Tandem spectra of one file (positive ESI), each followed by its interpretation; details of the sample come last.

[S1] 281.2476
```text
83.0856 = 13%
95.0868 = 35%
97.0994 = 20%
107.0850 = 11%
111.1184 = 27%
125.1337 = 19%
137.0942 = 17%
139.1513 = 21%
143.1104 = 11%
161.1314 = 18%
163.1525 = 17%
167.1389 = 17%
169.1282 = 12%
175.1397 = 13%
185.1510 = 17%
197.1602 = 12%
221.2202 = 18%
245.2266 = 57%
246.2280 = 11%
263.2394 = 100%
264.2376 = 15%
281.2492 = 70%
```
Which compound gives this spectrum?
Composition C18H33O2+; not identified further. Confidence 0.99. Retention time: 6.1 min.
Assigned peaks: 83.0856 C6H11+ (C12H22O2 lost); 95.0868 C7H11+ (C11H22O2 lost); 97.0994 C7H13+ (C11H20O2 lost); 107.0850 C8H11+ (C10H22O2 lost); 111.1184 C8H15+ (C10H18O2 lost); 125.1337 C9H17+ (C9H16O2 lost); 137.0942 C9H13O+ (C9H20O lost); 245.2266 C18H29+ (2 H2O lost); 263.2394 C18H31O+ (H2O lost); 281.2492 C18H33O2+ precursor

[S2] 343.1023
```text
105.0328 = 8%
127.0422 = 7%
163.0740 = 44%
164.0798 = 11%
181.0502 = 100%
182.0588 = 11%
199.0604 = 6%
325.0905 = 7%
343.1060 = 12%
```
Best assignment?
Composition C15H19O9+; not identified further. Confidence 0.99. Retention time: 2.9 min.
Assigned peaks: 105.0328 C7H5O+; 163.0740 C10H11O2+ (C5H8O7 lost); 181.0502 C9H9O4+ (C6H10O5 lost); 199.0604 C9H11O5+ (C6H8O4 lost); 325.0905 C15H17O8+ (H2O lost); 343.1060 C15H19O9+ precursor

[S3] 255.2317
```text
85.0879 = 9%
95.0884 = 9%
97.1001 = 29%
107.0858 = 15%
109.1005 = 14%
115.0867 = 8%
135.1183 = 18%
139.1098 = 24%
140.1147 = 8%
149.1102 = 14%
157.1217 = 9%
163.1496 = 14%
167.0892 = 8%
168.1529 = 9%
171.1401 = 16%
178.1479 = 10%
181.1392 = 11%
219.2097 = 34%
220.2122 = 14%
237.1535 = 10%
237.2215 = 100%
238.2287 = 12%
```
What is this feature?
Composition C16H31O2+; not identified further. Confidence 0.99. Retention time: 5.7 min.
Ranked candidates for C16H30O2 [M+H]+: 5-hexadecanolide, CCCCCCCCCCCC1CCCC(=O)O1: 29%; 6-(8-methyldecyl)oxan-2-one, CCC(C)CCCCCCCC1CCCC(=O)O1: 3%; none of these: 68%
Assigned peaks: 97.1001 C7H13+ (C9H18O2 lost); 107.0858 C8H11+ (C8H20O2 lost); 109.1005 C8H13+ (C8H18O2 lost); 135.1183 C10H15+ (C6H16O2 lost); 139.1098 C9H15O+ (C7H16O lost); 157.1217 C9H17O2+ (C7H14 lost); 219.2097 C16H27+ (2 H2O lost); 237.2215 C16H29O+ (H2O lost)

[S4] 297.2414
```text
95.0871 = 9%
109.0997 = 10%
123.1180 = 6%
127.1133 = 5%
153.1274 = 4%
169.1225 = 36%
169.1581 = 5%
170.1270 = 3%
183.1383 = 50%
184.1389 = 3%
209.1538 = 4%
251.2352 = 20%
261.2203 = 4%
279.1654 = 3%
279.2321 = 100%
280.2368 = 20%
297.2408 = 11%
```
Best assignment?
Likely formula C18H32O3 ([M+H]+, ion C18H33O3+). Confidence 0.85. Retention time: 6.3 min.
Assigned peaks: 95.0871 C7H11+; 109.0997 C8H13+ (C10H20O3 lost); 123.1180 C9H15+ (C9H18O3 lost); 127.1133 C8H15O+ (C10H18O2 lost); 169.1225 C10H17O2+ (C8H16O lost); 169.1581 C11H21O+ (C7H12O2 lost); 183.1383 C11H19O2+ (C7H14O lost); 209.1538 C13H21O2+ (C5H12O lost); 251.2352 C17H31O+ (CH2O2 lost); 261.2203 C18H29O+ (2 H2O lost); 279.2321 C18H31O2+ (H2O lost); 297.2408 C18H33O3+ precursor

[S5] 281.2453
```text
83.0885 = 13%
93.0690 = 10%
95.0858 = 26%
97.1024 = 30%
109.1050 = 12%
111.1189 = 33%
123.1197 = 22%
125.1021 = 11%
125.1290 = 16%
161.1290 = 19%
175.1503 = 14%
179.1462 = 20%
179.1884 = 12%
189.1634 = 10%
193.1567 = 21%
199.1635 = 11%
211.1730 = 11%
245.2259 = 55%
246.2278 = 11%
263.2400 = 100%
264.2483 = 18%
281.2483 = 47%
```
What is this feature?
Composition C18H33O2+; not identified further. Confidence 0.98. Retention time: 6.7 min.
Assigned peaks: 93.0690 C7H9+ (C11H24O2 lost); 95.0858 C7H11+ (C11H22O2 lost); 97.1024 C7H13+ (C11H20O2 lost); 193.1567 C13H21O+ (C5H12O lost); 245.2259 C18H29+ (2 H2O lost); 263.2400 C18H31O+ (H2O lost); 281.2483 C18H33O2+ precursor

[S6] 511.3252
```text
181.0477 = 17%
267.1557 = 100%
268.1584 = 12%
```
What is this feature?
Composition C26H48NaO8+; not identified further. Confidence 0.98. Retention time: 3.0 min.
Assigned peaks: 267.1557 C13H24NaO4+

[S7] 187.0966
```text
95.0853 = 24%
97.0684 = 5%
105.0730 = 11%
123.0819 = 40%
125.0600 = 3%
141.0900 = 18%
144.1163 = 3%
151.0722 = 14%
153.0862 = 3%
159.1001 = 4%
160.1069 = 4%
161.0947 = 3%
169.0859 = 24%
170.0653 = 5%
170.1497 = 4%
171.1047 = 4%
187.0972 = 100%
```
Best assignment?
Likely formula C9H14O4 ([M+H]+, ion C9H15O4+). Confidence 0.93. Retention time: 2.4 min.
Ranked candidates for C9H14O4 [M+H]+: 3-(7-oxooxepan-2-yl)propanoic acid, O=C(O)CCC1CCCCC(=O)O1: 6%; none of these: 94%
Assigned peaks: 95.0853 C7H11+ (C2H4O4 lost); 123.0819 C8H11O+ (CH2O2 + H2O lost); 125.0600 C7H9O2+ (C2H6O2 lost); 141.0900 C8H13O2+ (CH2O2 lost); 159.1001 C8H15O3+ (CO lost); 169.0859 C9H13O3+ (H2O lost); 187.0972 C9H15O4+ precursor

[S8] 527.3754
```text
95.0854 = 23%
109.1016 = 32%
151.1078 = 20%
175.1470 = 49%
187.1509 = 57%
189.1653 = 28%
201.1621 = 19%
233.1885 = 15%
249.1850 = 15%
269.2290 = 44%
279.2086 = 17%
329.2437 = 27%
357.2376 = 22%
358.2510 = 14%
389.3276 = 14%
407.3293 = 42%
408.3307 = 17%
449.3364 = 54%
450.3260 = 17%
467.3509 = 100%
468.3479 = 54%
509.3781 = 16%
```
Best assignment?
Composition C33H51O5+; not identified further. Confidence 0.99. Retention time: 7.9 min.
Ranked candidates for C33H50O5 [M+H]+: COC(=O)C12CCC3(C)C(=CCC4C5(C)CCC(=O)C(C)(C)C5CCC43C)C1CC(C)(C)C(OC(C)=O)C2: 6%; COC(=O)C12CCC(C)=C(C=CC34OC3(C)CCC3C(C)(C)C(OC(C)=O)CCC34C)C1CC(C)(C)CC2: 5%; none of these: 89%
Assigned peaks: 95.0854 C7H11+; 109.1016 C8H13+; 175.1470 C13H19+; 189.1653 C14H21+; 201.1621 C15H21+; 233.1885 C16H25O+; 249.1850 C16H25O2+; 269.2290 C20H29+; 279.2086 C21H27+; 329.2437 C22H33O2+ (C11H18O3 lost); 389.3276 C22H45O5+ (C11H6 lost); 407.3293 C29H43O+ (C4H8O4 lost); 449.3364 C31H45O2+ (C2H6O3 lost); 467.3509 C31H47O3+ (C2H4O2 lost)

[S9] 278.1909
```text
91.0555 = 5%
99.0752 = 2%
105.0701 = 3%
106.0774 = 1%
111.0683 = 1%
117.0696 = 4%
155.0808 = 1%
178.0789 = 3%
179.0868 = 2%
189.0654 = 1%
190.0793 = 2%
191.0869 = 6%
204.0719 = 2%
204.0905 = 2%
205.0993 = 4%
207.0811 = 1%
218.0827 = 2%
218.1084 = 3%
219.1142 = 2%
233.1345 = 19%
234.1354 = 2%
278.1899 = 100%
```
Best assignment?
Composition C20H24N+; not identified further. Confidence 1.00. Retention time: 4.2 min.
Assigned peaks: 91.0555 C7H7+ (C13H17N lost); 105.0701 C8H9+ (C12H15N lost); 117.0696 C9H9+ (C11H15N lost); 179.0868 C14H11+ (C6H13N lost); 191.0869 C15H11+ (C5H13N lost); 205.0993 C16H13+ (C4H11N lost); 219.1142 C17H15+ (C3H9N lost); 233.1345 C18H17+ (C2H7N lost); 278.1899 C20H24N+ precursor

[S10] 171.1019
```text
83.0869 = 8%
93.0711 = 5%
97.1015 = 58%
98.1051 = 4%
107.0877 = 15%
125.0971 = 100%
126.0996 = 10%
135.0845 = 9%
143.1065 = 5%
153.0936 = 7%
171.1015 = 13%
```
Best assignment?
Composition C9H15O3+; not identified further. Confidence 0.98. Retention time: 3.1 min.
Assigned peaks: 83.0869 C6H11+ (C3H4O3 lost); 93.0711 C7H9+ (C2H6O3 lost); 97.1015 C7H13+ (C2H2O3 lost); 125.0971 C8H13O+ (CH2O2 lost); 143.1065 C8H15O2+ (CO lost); 171.1015 C9H15O3+ precursor

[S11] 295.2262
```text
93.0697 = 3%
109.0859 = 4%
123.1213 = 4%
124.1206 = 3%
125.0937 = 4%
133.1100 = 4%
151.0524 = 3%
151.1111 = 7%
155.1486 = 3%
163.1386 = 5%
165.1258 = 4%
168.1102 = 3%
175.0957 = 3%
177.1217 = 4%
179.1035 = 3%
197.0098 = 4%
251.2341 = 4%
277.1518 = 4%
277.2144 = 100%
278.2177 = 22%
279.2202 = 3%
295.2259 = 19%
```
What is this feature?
Composition C18H31O3+; not identified further. Confidence 0.96. Retention time: 6.1 min.
Assigned peaks: 151.1111 C10H15O+ (C8H16O2 lost); 277.2144 C18H29O2+ (H2O lost); 295.2259 C18H31O3+ precursor

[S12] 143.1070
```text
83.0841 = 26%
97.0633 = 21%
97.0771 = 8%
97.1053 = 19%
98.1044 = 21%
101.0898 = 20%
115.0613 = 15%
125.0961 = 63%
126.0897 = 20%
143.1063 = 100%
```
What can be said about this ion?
Likely formula C8H14O2 ([M+H]+, ion C8H15O2+). Confidence 0.96. Retention time: 2.7 min.
Ranked candidates for C8H14O2 [M+H]+: CCCC1CCCC(=O)O1: 25%; Cyclohexylacetic acid, O=C(O)CC1CCCCC1: 7%; 5-ethyl-3,5-dimethyloxolan-2-one, CCC1(C)CC(C)C(=O)O1: 6%; none of these: 62%
Assigned peaks: 83.0841 C6H11+ (C2H4O2 lost); 97.0633 C6H9O+ (C2H6O lost); 125.0961 C8H13O+ (H2O lost); 143.1063 C8H15O2+ precursor

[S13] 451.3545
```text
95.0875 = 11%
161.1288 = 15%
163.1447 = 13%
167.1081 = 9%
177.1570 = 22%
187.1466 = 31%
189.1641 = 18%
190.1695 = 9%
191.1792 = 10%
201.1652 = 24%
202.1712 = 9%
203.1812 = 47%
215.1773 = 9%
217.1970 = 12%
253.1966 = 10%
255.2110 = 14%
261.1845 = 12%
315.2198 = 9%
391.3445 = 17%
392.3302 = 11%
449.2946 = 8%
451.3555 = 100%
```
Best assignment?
Composition C31H47O2+; not identified further. Confidence 0.91. Retention time: 8.0 min.
Assigned peaks: 167.1081 C10H15O2+; 187.1466 C14H19+; 189.1641 C14H21+; 191.1792 C14H23+; 201.1652 C15H21+; 203.1812 C15H23+; 215.1773 C16H23+; 217.1970 C16H25+; 253.1966 C19H25+ (C12H22O2 lost); 255.2110 C19H27+ (C12H20O2 lost); 261.1845 C17H25O2+ (C14H22 lost); 451.3555 C31H47O2+ precursor

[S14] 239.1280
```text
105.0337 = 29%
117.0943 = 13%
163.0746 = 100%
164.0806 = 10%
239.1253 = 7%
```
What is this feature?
Likely formula C13H18O4 ([M+H]+, ion C13H19O4+). Class: Benzene and substituted derivatives. Confidence 1.00. Retention time: 4.1 min.
Ranked candidates for C13H18O4 [M+H]+: 1-(2-hydroxypropoxy)propan-2-yl benzoate, CC(O)COCC(C)OC(=O)c1ccccc1: 30%; 3-(3-hydroxypropoxy)propyl benzoate, O=C(OCCCOCCCO)c1ccccc1: 12%; 2-(2-hydroxypropoxy)propyl benzoate, CC(O)COC(C)COC(=O)c1ccccc1: 6%; 1-(1-hydroxypropan-2-yloxy)propan-2-yl benzoate, CC(CO)OCC(C)OC(=O)c1ccccc1: 6%; 2-(1-hydroxypropan-2-yloxy)propyl benzoate, CC(CO)OC(C)COC(=O)c1ccccc1: 3%; none of these: 43%
Assigned peaks: 105.0337 C7H5O+ (C6H14O3 lost); 163.0746 C10H11O2+ (C3H8O2 lost); 239.1253 C13H19O4+ precursor

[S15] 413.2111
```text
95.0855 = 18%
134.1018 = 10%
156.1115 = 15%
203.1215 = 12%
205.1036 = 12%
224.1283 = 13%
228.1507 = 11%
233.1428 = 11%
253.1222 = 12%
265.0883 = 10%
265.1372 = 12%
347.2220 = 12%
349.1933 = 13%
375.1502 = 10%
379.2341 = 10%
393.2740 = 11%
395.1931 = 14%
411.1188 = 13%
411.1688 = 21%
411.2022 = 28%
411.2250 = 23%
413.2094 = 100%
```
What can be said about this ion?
Unassigned. Retention time: 3.9 min.

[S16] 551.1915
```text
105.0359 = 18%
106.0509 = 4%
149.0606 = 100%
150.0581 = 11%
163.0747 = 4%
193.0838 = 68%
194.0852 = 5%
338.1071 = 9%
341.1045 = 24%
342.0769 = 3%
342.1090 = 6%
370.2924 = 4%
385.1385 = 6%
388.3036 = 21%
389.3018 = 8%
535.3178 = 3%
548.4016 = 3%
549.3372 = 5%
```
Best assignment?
Likely formula C30H30O10 ([M+H]+, ion C30H31O10+). Confidence 0.93. Retention time: 6.0 min.
Ranked candidates for C30H30O10 [M+H]+: O=C(OCCOCCOC(=O)c1ccccc1C(=O)OCCOCCOC(=O)c1ccccc1)c1ccccc1 (in silico): 22%; none of these: 78%
Assigned peaks: 149.0606 C9H9O2+; 163.0747 C10H11O2+; 193.0838 C11H13O3+; 341.1045 C19H17O6+

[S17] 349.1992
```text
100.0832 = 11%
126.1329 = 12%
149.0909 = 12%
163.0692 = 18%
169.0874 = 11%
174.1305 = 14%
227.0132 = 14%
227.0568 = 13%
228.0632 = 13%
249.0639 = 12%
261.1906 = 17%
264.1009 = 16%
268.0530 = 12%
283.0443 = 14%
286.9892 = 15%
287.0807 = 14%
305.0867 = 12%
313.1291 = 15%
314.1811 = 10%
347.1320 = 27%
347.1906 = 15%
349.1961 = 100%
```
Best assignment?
Unassigned. Retention time: 4.1 min.

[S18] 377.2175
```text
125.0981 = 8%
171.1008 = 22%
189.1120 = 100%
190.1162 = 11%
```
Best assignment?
Composition C18H33O8+; not identified further. Confidence 1.00. Retention time: 3.1 min.
Assigned peaks: 171.1008 C9H15O3+; 189.1120 C9H17O4+ (C9H16O4 lost)

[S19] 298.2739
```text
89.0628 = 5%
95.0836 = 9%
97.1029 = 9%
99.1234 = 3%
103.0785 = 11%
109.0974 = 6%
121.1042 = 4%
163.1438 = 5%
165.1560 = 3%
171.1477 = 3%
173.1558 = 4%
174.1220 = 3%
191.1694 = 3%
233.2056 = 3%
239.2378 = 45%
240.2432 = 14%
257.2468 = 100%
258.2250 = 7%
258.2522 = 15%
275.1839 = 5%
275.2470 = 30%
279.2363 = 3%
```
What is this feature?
Composition C18H36NO2+; not identified further. Confidence 0.92. Retention time: 7.6 min.
Assigned peaks: 97.1029 C7H13+; 239.2378 C16H31O+ (C2H5NO lost); 257.2468 C16H33O2+ (C2H3N lost)

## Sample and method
Source given for the study: environmental samples
MS platform: maXis
Setting: semi-arid steppe facility
Method: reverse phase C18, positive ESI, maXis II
Material: soil swab near human cadaver
Treatment: cadaver decomposition
Study: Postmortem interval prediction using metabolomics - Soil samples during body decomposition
